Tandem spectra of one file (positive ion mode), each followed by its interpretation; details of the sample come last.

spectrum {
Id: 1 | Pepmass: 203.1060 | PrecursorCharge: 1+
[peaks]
143.0209; 138
147.0452; 129 C9H7O2+
156.0915; 251
160.9131; 70
161.0960; 999 C11H13O+
162.1007; 81
164.9246; 145
}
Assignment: Likely formula C13H14O2 ([M+H]+, ion C13H15O2+). RT 6.1 min.
Candidates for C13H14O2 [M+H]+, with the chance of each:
octadecanoyl-[ACP], C=C(C)C1Cc2cc(C(C)=O)ccc2O1: 44%
CC(=O)c1ccc2c(c1)C=CC(C)(C)O2: 4%
none of these: 52%

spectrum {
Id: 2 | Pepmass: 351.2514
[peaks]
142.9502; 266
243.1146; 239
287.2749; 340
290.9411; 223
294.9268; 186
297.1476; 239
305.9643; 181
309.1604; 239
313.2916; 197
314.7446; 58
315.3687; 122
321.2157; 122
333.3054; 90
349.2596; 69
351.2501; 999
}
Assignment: Unknown. RT 6.5 min.

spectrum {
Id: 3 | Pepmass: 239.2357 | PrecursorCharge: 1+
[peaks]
81.0697; 198 C6H9+
83.0575; 65
83.0852; 287 C6H11+
85.1014; 239 C6H13+
95.0530; 65
95.0848; 999 C7H11+
96.0868; 70
97.1016; 175 C7H13+
99.0791; 57 C6H11O+
99.1209; 72
109.1007; 779 C8H13+
110.1034; 116
111.1154; 131 C8H15+
113.1272; 50
123.1168; 223 C9H15+
124.1157; 58
138.1063; 53
151.1396; 59
221.1373; 46
221.1825; 62
221.2063; 48
221.2273; 88 C16H29+
222.2275; 50
239.2323; 341
}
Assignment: The ion is C16H31O+. Likely class: Fatty Acyls. RT 7.6 min.

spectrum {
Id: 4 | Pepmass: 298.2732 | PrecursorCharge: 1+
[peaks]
89.0593; 43
95.0847; 58 C7H11+
239.2351; 404 C16H31O+
240.2399; 56
257.2461; 999 C16H33O2+
258.2507; 161
275.2565; 164
}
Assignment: The ion is C18H36NO2+. RT 7.6 min.

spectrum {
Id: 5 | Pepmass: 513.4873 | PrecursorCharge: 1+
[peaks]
95.0853; 124 C7H11+
109.1012; 132 C8H13+
139.1469; 41 C10H19+
141.1642; 74 C10H21+
221.2288; 48
239.2349; 637 C16H31O+
240.2337; 89
257.2458; 999 C16H33O2+
258.2446; 88
259.2407; 46 C19H31+
275.2596; 148 C16H35O3+
276.2686; 65
301.2039; 45
}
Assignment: The ion is C32H65O4+. RT 7.7 min.

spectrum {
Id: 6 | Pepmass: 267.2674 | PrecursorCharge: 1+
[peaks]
81.0690; 192 C6H9+
83.0839; 323 C6H11+
84.0162; 83
85.0976; 424
86.1030; 130
95.0058; 99
95.0571; 114
95.0861; 999 C7H11+
96.0885; 217
97.0281; 105
97.1016; 726 C7H13+
99.0874; 139
99.1120; 246
109.0982; 308
111.1175; 269 C8H15+
113.1338; 261 C8H17+
123.1184; 354 C9H15+
125.1271; 108
127.1520; 83
137.0966; 139
137.1338; 242 C10H17+
141.1686; 174
153.1416; 110
153.1649; 110 C11H21+
155.1740; 95
179.1761; 103
249.2559; 153 C18H33+
251.2533; 114
}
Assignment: The ion is C18H35O+. RT 8.2 min.

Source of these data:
Sample origin: Staphylococcus epidermidis
Mass spectrometer: maXis
Study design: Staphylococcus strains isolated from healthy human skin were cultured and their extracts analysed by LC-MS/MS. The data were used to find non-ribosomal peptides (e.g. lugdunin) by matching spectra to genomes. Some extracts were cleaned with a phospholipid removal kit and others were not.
Extract: methanol
Medium: Tryptic Soy Broth
Material: bacterial culture supernatant extract
Setting: healthy human skin isolate
Study: Staphylococcus healthy skin isolates
